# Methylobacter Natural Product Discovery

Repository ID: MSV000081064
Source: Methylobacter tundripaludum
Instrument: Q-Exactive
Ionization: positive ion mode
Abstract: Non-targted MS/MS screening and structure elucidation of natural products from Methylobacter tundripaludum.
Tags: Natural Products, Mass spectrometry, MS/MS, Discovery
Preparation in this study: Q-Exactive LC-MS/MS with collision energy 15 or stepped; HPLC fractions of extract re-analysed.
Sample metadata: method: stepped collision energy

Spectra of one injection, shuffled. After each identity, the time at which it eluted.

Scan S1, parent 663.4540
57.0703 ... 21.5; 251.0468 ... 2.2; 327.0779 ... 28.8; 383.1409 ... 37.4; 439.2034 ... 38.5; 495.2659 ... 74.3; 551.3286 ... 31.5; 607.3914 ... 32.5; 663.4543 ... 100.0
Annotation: Ion formula C42H64O4P+; adduct and structure open. Class: Organic phosphoric acids and derivatives. Confidence 1.00. RT 458 s.
Assigned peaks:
- 57.0703 C4H9+
- 327.0779 C18H16O4P+
- 383.1409 C22H24O4P+
- 439.2034 C26H32O4P+
- 495.2659 C30H40O4P+
- 551.3286 C34H48O4P+
- 607.3914 C38H56O4P+ loss of C4H8
- 663.4543 precursor

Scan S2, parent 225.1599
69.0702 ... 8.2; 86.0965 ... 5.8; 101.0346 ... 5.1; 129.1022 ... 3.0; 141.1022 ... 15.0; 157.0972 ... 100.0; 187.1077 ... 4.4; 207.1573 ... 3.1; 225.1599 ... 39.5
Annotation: Ion formula C12H21N2O2+; adduct and structure open. Class: Azolidines. Confidence 0.98. RT 201 s.
Assigned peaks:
- 69.0702 C5H9+
- 86.0965 C5H12N+
- 101.0346 C3H5N2O2+
- 141.1022 C7H13N2O+ loss of C5H8O
- 157.0972 C7H13N2O2+ loss of C5H8
- 225.1599 precursor

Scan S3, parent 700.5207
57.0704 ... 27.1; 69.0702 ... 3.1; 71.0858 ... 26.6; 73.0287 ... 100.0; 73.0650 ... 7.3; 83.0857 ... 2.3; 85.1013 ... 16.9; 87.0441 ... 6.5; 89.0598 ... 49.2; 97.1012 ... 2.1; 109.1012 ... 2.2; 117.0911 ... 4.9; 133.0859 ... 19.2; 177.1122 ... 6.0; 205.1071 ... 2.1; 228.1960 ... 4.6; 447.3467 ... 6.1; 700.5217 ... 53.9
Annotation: Likely formula C35H70O12 ([M+NH4]+, ion C35H74NO12+). Confidence 0.93. RT 345 s.
Candidates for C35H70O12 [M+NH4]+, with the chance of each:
- CCCCCCCCCCCCOCCOCCOCCOCCOCCOCCOCCOCCOCCOCCC(=O)OCC, p=10%
- CCCCCCCCCCCCCOCCOCCOCCOCCOCCOCCOCCOCCOCCOCCC(=O)OC, p=7%
- other, p=83%
Assigned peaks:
- 57.0704 C4H9+
- 71.0858 C5H11+
- 73.0287 C3H5O2+
- 73.0650 C4H9O+
- 85.1013 C6H13+
- 87.0441 C4H7O2+
- 89.0598 C4H9O2+
- 117.0911 C6H13O2+
- 133.0859 C6H13O3+
- 177.1122 C8H17O4+
- 228.1960 C13H26NO2+
- 700.5217 precursor

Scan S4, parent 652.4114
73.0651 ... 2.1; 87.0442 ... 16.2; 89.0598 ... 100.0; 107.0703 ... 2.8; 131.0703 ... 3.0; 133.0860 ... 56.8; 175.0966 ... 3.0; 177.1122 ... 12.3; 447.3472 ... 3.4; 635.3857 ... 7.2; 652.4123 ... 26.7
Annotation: Level 3: C28H58O15 | [M+NH4]+ | HO-PEG14-OH or isomer | OCCOCCOCCOCCOCCOCCOCCOCCOCCOCCOCCOCCOCCOCCO. RT 151 s.
Assigned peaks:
- 73.0651 C4H9O+
- 87.0442 C4H7O2+
- 89.0598 C4H9O2+
- 131.0703 C6H11O3+
- 133.0860 C6H13O3+
- 175.0966 C8H15O4+
- 177.1122 C8H17O4+
- 635.3857 C28H59O15+ loss of NH3
- 652.4123 precursor

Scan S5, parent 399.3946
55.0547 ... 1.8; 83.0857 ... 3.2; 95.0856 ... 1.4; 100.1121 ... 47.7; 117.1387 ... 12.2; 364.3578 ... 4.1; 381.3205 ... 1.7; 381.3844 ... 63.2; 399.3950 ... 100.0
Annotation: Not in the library, but it fragments like 3-hydroxyoctadecanoyl amylamine (CCCCCCCCCCCCCCCC(O)CC(=O)NCCCCC) offset by +29.0265 = +CH3N. (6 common, 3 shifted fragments) So [M+H]+ of C24H50N2O2. RT 284 s.
Assigned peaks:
- 55.0547 C4H7+
- 83.0857 C6H11+
- 95.0856 C7H11+
- 100.1121 C6H14N+
- 117.1387 C6H17N2+
- 381.3844 C24H49N2O+ loss of H2O
- 399.3950 precursor

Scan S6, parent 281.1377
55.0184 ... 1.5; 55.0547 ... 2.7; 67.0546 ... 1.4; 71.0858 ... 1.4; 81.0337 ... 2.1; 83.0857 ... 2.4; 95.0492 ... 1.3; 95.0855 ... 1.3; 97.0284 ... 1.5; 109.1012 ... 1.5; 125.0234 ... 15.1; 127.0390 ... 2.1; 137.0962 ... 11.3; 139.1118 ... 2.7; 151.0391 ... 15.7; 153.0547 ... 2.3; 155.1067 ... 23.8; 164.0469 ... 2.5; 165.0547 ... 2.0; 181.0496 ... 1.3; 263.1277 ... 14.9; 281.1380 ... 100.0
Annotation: Ion formula C15H21O5+; adduct and structure open. Confidence 0.99. RT 195 s.
Assigned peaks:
- 55.0184 C3H3O+
- 55.0547 C4H7+
- 67.0546 C5H7+
- 71.0858 C5H11+
- 81.0337 C5H5O+
- 83.0857 C6H11+
- 95.0492 C6H7O+
- 95.0855 C7H11+
- 97.0284 C5H5O2+
- 109.1012 C8H13+
- 125.0234 C6H5O3+
- 127.0390 C6H7O3+
- 137.0962 C9H13O+
- 139.1118 C9H15O+
- 151.0391 C8H7O3+
- 153.0547 C8H9O3+
- 155.1067 C9H15O2+
- 164.0469 C9H8O3+•
- 165.0547 C9H9O3+
- 181.0496 C9H9O4+
- 263.1277 C15H19O4+ loss of H2O
- 281.1380 precursor

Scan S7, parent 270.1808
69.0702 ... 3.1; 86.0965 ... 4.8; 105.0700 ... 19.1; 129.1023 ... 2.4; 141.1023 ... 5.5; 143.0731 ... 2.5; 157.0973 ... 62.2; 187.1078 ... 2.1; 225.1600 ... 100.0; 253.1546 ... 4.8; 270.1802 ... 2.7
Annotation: Likely formula C13H23N3O3 ([M+H]+, ion C13H24N3O3+). Confidence 0.86. RT 202 s.
Assigned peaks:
- 86.0965 C5H12N+
- 105.0700 C8H9+
- 141.1023 C7H13N2O+
- 157.0973 C7H13N2O2+
- 225.1600 C12H21N2O2+ loss of CH3NO
- 253.1546 C13H21N2O3+ loss of NH3
- 270.1802 precursor

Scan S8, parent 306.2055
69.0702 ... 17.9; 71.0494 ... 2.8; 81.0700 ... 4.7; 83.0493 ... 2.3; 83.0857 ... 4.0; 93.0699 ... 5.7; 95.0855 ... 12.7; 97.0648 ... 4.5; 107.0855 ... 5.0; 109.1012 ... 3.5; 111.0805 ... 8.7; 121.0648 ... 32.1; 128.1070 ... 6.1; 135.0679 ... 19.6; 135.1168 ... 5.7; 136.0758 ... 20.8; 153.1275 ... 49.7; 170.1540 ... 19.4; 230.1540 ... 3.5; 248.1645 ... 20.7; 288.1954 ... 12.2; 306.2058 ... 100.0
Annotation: Ion formula C18H28NO3+; adduct and structure open. Confidence 0.98. RT 248 s.
Assigned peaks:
- 69.0702 C5H9+
- 71.0494 C4H7O+
- 81.0700 C6H9+
- 83.0493 C5H7O+
- 83.0857 C6H11+
- 93.0699 C7H9+
- 95.0855 C7H11+
- 97.0648 C6H9O+
- 107.0855 C8H11+
- 109.1012 C8H13+
- 111.0805 C7H11O+
- 121.0648 C8H9O+
- 128.1070 C7H14NO+
- 135.0679 C8H9NO+•
- 135.1168 C10H15+
- 136.0758 C8H10NO+
- 153.1275 C10H17O+
- 170.1540 C10H20NO+
- 230.1540 C15H20NO+ loss of C3H8O2
- 248.1645 C15H22NO2+ loss of C3H6O
- 288.1954 C18H26NO2+ loss of H2O
- 306.2058 precursor

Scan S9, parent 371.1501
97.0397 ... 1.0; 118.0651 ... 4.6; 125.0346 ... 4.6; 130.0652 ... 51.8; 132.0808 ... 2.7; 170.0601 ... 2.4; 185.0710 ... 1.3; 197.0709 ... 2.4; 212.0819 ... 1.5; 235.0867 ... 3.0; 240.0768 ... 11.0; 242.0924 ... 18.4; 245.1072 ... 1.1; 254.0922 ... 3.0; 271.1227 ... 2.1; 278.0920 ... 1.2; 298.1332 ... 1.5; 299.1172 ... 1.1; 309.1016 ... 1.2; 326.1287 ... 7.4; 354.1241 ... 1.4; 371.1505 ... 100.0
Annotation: Likely formula C22H18N4O2 ([M+H]+, ion C22H19N4O2+). Class: Indoles and derivatives. Confidence 0.97. RT 199 s.
Candidates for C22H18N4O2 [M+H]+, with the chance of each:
- OC1=NC(Cc2c[nH]c3ccccc23)C(O)=NC1=Cc1c[nH]c2ccccc12 (in silico), p=13%
- Scequinadoline J, CC=C1NC(=O)C(Cc2c[nH]c3ccccc23)n2c1nc1ccccc1c2=O, p=3%
- O=C1NC(Cc2cc3ccccc3[nH]2)C(=O)NC1=Cc1c[nH]c2ccccc12 (in silico), p=3%
- other, p=81%
Assigned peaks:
- 118.0651 C8H8N+
- 125.0346 C5H5N2O2+
- 130.0652 C9H8N+
- 132.0808 C9H10N+
- 170.0601 C11H8NO+
- 197.0709 C12H9N2O+
- 235.0867 C15H11N2O+
- 240.0768 C13H10N3O2+
- 242.0924 C13H12N3O2+
- 254.0922 C14H12N3O2+
- 271.1227 C19H15N2+
- 326.1287 C21H16N3O+ loss of CH3NO
- 371.1505 precursor

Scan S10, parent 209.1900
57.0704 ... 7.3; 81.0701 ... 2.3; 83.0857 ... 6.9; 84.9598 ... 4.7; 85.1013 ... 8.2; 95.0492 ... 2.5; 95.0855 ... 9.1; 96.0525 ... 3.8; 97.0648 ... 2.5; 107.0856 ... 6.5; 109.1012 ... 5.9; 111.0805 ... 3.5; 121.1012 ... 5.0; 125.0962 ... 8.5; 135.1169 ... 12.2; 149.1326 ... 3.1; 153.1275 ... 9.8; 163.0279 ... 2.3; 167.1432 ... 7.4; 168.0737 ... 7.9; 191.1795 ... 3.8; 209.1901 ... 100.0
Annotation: Ion formula C14H25O+; adduct and structure open. Confidence 1.00. RT 282 s.
Assigned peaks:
- 57.0704 C4H9+
- 81.0701 C6H9+
- 83.0857 C6H11+
- 85.1013 C6H13+
- 95.0492 C6H7O+
- 95.0855 C7H11+
- 97.0648 C6H9O+
- 107.0856 C8H11+
- 109.1012 C8H13+
- 111.0805 C7H11O+ loss of C7H14
- 121.1012 C9H13+ loss of C5H12O
- 125.0962 C8H13O+ loss of C6H12
- 135.1169 C10H15+ loss of C4H10O
- 149.1326 C11H17+ loss of C3H8O
- 153.1275 C10H17O+ loss of C4H8
- 167.1432 C11H19O+ loss of C3H6
- 191.1795 C14H23+ loss of H2O
- 209.1901 precursor

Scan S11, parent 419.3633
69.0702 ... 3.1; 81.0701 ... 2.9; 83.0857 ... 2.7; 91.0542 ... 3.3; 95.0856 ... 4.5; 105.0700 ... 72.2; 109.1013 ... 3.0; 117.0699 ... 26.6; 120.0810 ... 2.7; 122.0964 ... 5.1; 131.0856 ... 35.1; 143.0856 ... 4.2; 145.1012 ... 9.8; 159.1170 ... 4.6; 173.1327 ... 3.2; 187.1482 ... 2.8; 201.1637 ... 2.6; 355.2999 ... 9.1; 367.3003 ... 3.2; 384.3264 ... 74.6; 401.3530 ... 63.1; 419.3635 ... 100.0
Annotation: Likely formula C26H46N2O2 ([M+H]+, ion C26H47N2O2+). Confidence 0.85. RT 288 s.
Assigned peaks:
- 69.0702 C5H9+
- 91.0542 C7H7+
- 95.0856 C7H11+
- 105.0700 C8H9+
- 109.1013 C8H13+
- 117.0699 C9H9+
- 122.0964 C8H12N+
- 131.0856 C10H11+
- 143.0856 C11H11+
- 145.1012 C11H13+
- 159.1170 C12H15+
- 173.1327 C13H17+
- 355.2999 C25H39O+ loss of CH8N2O
- 384.3264 C26H42NO+ loss of H2O + NH3
- 401.3530 C26H45N2O+ loss of H2O
- 419.3635 precursor

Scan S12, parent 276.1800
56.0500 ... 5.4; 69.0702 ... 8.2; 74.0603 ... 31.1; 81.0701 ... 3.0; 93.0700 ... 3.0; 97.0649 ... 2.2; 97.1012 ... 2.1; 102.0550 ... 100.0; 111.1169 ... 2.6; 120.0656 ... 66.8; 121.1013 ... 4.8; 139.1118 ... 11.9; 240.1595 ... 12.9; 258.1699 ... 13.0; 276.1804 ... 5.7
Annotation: Likely formula C13H25NO5 ([M+H]+, ion C13H26NO5+). Class: Carboxylic acids and derivatives. Confidence 0.96. RT 176 s.
Assigned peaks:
- 56.0500 C3H6N+
- 69.0702 C5H9+
- 74.0603 C3H8NO+
- 102.0550 C4H8NO2+
- 120.0656 C4H10NO3+
- 121.1013 C9H13+
- 139.1118 C9H15O+
- 240.1595 C13H22NO3+ loss of 2 H2O
- 258.1699 C13H24NO4+ loss of H2O
- 276.1804 precursor

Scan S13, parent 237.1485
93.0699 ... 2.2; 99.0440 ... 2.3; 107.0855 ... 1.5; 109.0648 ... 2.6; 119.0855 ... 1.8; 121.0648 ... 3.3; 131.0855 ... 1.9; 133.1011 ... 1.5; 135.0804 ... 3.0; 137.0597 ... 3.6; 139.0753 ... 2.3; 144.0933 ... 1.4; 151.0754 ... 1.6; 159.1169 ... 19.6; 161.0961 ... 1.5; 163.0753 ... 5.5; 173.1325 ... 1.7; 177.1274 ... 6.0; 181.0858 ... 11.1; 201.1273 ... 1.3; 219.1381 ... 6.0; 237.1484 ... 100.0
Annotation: Ion formula C14H21O3+; adduct and structure open. Confidence 1.00. RT 200 s.
Assigned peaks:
- 93.0699 C7H9+
- 99.0440 C5H7O2+
- 107.0855 C8H11+
- 109.0648 C7H9O+
- 119.0855 C9H11+
- 121.0648 C8H9O+
- 131.0855 C10H11+
- 133.1011 C10H13+
- 135.0804 C9H11O+
- 137.0597 C8H9O2+
- 139.0753 C8H11O2+ loss of C6H10O
- 151.0754 C9H11O2+ loss of C5H10O
- 159.1169 C12H15+ loss of C2H6O3
- 161.0961 C11H13O+ loss of C3H8O2
- 163.0753 C10H11O2+ loss of C4H10O
- 173.1325 C13H17+ loss of CH2O2 + H2O
- 177.1274 C12H17O+ loss of C2H4O2
- 181.0858 C10H13O3+ loss of C4H8
- 201.1273 C14H17O+ loss of 2 H2O
- 219.1381 C14H19O2+ loss of H2O
- 237.1484 precursor

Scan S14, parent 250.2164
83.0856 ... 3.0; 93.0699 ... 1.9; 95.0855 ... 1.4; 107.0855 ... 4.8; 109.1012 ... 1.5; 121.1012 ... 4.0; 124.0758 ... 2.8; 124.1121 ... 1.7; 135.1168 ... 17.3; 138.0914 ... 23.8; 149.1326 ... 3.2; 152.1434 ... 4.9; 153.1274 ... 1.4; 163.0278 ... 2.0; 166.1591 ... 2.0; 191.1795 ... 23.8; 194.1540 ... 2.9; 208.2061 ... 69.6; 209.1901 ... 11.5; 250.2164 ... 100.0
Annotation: Ion formula C16H28NO+; adduct and structure open. Confidence 0.99. RT 277 s.
Assigned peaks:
- 83.0856 C6H11+
- 107.0855 C8H11+
- 121.1012 C9H13+
- 135.1168 C10H15+
- 138.0914 C8H12NO+
- 149.1326 C11H17+
- 152.1434 C10H18N+ loss of C6H10O
- 191.1795 C14H23+ loss of C2H5NO
- 194.1540 C12H20NO+ loss of C4H8
- 208.2061 C14H26N+ loss of C2H2O
- 209.1901 C14H25O+ loss of C2H3N
- 250.2164 precursor

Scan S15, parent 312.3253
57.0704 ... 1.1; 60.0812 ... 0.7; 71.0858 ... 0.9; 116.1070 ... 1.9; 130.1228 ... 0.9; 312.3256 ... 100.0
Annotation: Likely formula C20H41NO ([M+H]+, ion C20H42NO+). Confidence 0.91. RT 359 s.
Candidates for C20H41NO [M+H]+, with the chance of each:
- 2,6-dimethyl-4-tetradecylmorpholine, CCCCCCCCCCCCCCN1CC(C)OC(C)C1, p=40%
- other, p=60%
Assigned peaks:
- 57.0704 C4H9+
- 60.0812 C3H10N+
- 71.0858 C5H11+
- 116.1070 C6H14NO+
- 130.1228 C7H16NO+
- 312.3256 precursor

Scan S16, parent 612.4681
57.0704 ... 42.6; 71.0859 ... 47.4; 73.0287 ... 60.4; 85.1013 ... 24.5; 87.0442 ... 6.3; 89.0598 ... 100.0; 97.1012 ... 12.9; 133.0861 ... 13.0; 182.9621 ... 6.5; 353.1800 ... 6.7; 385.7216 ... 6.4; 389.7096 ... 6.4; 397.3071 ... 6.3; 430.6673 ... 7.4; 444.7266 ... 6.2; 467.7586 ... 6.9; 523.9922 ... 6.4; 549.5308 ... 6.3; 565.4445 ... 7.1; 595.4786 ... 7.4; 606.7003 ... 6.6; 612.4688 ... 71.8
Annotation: Likely formula C31H62O10 ([M+NH4]+, ion C31H66NO10+). Confidence 0.92. RT 347 s.
Assigned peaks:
- 57.0704 C4H9+
- 71.0859 C5H11+
- 73.0287 C3H5O2+
- 85.1013 C6H13+
- 87.0442 C4H7O2+
- 89.0598 C4H9O2+
- 97.1012 C7H13+
- 133.0861 C6H13O3+
- 612.4688 precursor

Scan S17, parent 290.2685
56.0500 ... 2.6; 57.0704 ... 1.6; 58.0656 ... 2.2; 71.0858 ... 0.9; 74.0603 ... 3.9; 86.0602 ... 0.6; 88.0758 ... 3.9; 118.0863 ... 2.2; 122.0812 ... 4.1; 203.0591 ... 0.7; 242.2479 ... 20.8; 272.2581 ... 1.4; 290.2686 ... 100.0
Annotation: Ion formula C16H36NO3+; adduct and structure open. Class: Organonitrogen compounds. Confidence 0.99. RT 264 s.
Assigned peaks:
- 56.0500 C3H6N+
- 57.0704 C4H9+
- 58.0656 C3H8N+
- 71.0858 C5H11+
- 74.0603 C3H8NO+
- 88.0758 C4H10NO+
- 118.0863 C5H12NO2+
- 122.0812 C4H12NO3+
- 242.2479 C15H32NO+ loss of CH4O2
- 272.2581 C16H34NO2+ loss of H2O
- 290.2686 precursor

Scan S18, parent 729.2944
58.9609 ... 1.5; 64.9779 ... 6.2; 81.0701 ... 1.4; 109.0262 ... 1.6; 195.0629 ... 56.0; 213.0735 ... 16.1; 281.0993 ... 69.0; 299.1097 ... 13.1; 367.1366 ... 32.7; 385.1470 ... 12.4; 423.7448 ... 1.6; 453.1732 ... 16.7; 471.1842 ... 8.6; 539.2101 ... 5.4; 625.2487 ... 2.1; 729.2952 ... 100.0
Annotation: Likely formula C32H50O17 ([M+Na]+, ion C32H50NaO17+). Class: Carboxylic acids and derivatives. Confidence 0.97. RT 280 s.
Candidates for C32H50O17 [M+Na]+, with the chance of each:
- CC(O)CC(=O)OC(C)CC(=O)OC(C)CC(=O)OC(C)CC(=O)OC(C)CC(=O)OC(C)CC(=O)OC(C)CC(=O)OC(C)CC(=O)O (in silico), p=23%
- other, p=77%
Assigned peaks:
- 195.0629 C8H12NaO4+
- 213.0735 C8H14NaO5+
- 281.0993 C12H18NaO6+
- 299.1097 C12H20NaO7+
- 367.1366 C16H24NaO8+
- 385.1470 C16H26NaO9+
- 729.2952 precursor

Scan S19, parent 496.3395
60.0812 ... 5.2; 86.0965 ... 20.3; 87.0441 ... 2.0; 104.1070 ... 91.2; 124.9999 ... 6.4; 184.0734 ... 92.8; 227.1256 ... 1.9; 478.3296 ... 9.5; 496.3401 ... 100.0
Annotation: LPC 16:0, C24H50NO7P, [M+H]+; lysophosphatidylcholine by its class-specific fragments. Branching and the place of the chain on the backbone are not determined. RT 310 s.
Assigned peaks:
- 60.0812 C3H10N+
- 86.0965 C5H12N+
- 104.1070 C5H14NO+
- 124.9999 C2H6O4P+
- 184.0734 C5H15NO4P+
- 478.3296 C24H49NO6P+ loss of H2O
- 496.3401 precursor

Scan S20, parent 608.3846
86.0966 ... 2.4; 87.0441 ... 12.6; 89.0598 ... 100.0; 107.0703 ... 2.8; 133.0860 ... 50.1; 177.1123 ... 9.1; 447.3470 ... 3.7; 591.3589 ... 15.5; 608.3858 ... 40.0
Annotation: Level 3: C26H54O14 | [M+NH4]+ | HO-PEG13-OH or isomer | OCCOCCOCCOCCOCCOCCOCCOCCOCCOCCOCCOCCOCCO. RT 148 s.
Assigned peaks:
- 87.0441 C4H7O2+
- 89.0598 C4H9O2+
- 133.0860 C6H13O3+
- 177.1123 C8H17O4+
- 608.3858 precursor

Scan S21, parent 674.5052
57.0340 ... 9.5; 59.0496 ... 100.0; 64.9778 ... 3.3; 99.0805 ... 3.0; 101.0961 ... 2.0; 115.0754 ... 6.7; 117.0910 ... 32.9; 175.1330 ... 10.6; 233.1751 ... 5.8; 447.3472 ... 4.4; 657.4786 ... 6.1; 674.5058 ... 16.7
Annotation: Best structure, with high confidence: PPG (11), CC(O)COC(C)COC(C)COC(C)COC(C)COC(C)COC(C)COC(C)COC(C)COC(C)COC(C)CO (C33H68O12, [M+NH4]+). Class: Organooxygen compounds. Confidence 0.94. RT 286 s.
Candidates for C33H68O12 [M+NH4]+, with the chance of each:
- PPG (11), CC(O)COC(C)COC(C)COC(C)COC(C)COC(C)COC(C)COC(C)COC(C)COC(C)COC(C)CO, p=94%
- other, p=6%
Assigned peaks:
- 57.0340 C3H5O+
- 59.0496 C3H7O+
- 115.0754 C6H11O2+
- 117.0910 C6H13O2+
- 175.1330 C9H19O3+
- 233.1751 C12H25O4+
- 657.4786 C33H69O12+ loss of NH3
- 674.5058 precursor

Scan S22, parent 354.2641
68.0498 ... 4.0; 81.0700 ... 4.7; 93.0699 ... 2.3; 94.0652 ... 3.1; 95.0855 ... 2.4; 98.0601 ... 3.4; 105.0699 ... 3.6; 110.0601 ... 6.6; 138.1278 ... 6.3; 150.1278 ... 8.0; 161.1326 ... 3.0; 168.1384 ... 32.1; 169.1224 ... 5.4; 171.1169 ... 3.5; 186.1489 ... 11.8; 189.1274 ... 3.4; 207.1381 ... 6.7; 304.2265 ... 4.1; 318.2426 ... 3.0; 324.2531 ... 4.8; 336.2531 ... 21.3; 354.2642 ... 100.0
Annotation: Ion formula C20H36NO4+; adduct and structure open. Confidence 0.92. RT 305 s.
Assigned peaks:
- 68.0498 C4H6N+
- 81.0700 C6H9+
- 93.0699 C7H9+
- 94.0652 C6H8N+
- 95.0855 C7H11+
- 98.0601 C5H8NO+
- 105.0699 C8H9+
- 110.0601 C6H8NO+
- 138.1278 C9H16N+
- 150.1278 C10H16N+
- 161.1326 C12H17+
- 168.1384 C10H18NO+
- 169.1224 C10H17O2+
- 171.1169 C13H15+
- 186.1489 C10H20NO2+
- 189.1274 C13H17O+
- 207.1381 C13H19O2+
- 304.2265 C19H30NO2+ loss of CH6O2
- 318.2426 C20H32NO2+ loss of 2 H2O
- 324.2531 C19H34NO3+ loss of CH2O
- 336.2531 C20H34NO3+ loss of H2O
- 354.2642 precursor

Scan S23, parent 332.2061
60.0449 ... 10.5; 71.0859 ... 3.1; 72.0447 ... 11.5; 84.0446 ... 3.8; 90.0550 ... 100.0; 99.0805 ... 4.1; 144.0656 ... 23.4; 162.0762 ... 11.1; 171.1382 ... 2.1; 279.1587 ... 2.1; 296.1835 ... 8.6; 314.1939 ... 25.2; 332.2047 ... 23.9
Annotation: Ion formula C16H30NO6+; adduct and structure open. Confidence 0.94. RT 166 s.
Assigned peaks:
- 60.0449 C2H6NO+
- 72.0447 C3H6NO+
- 90.0550 C3H8NO2+
- 99.0805 C6H11O+
- 144.0656 C6H10NO3+
- 162.0762 C6H12NO4+
- 332.2047 precursor

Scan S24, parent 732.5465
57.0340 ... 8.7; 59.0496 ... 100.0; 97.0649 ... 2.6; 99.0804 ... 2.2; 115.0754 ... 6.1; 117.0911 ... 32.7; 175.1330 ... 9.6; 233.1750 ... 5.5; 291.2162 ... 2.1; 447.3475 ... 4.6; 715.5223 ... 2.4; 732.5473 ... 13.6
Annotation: Best structure, with high confidence: PPG (12), CC(O)COC(C)COC(C)COC(C)COC(C)COC(C)COC(C)COC(C)COC(C)COC(C)COC(C)COC(C)CO (C36H74O13, [M+NH4]+). Class: Organooxygen compounds. Confidence 0.95. RT 297 s.
Candidates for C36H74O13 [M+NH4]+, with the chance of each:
- PPG (12), CC(O)COC(C)COC(C)COC(C)COC(C)COC(C)COC(C)COC(C)COC(C)COC(C)COC(C)COC(C)CO, p=95%
- other, p=5%
Assigned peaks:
- 57.0340 C3H5O+
- 59.0496 C3H7O+
- 115.0754 C6H11O2+
- 117.0911 C6H13O2+
- 175.1330 C9H19O3+
- 233.1750 C12H25O4+
- 732.5473 precursor

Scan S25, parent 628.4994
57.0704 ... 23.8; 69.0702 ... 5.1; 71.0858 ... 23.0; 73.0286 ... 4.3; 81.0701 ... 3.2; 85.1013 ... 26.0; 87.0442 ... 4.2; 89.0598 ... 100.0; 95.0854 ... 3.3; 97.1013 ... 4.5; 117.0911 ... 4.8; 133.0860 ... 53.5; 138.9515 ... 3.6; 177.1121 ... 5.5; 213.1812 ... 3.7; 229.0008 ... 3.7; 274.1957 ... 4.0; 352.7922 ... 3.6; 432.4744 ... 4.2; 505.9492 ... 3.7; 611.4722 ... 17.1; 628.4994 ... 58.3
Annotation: Likely formula C32H66O10 ([M+NH4]+, ion C32H70NO10+). Class: Organooxygen compounds. Confidence 0.95. RT 342 s.
Candidates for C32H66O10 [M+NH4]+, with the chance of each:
- CCCCCCCCCCCCCCOCCOCCOCCOCCOCCOCCOCCOCCOCCO, p=50%
- other, p=50%
Assigned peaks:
- 57.0704 C4H9+
- 69.0702 C5H9+
- 71.0858 C5H11+
- 73.0286 C3H5O2+
- 85.1013 C6H13+
- 87.0442 C4H7O2+
- 89.0598 C4H9O2+
- 97.1013 C7H13+
- 117.0911 C6H13O2+
- 133.0860 C6H13O3+
- 177.1121 C8H17O4+
- 611.4722 C32H67O10+ loss of NH3
- 628.4994 precursor
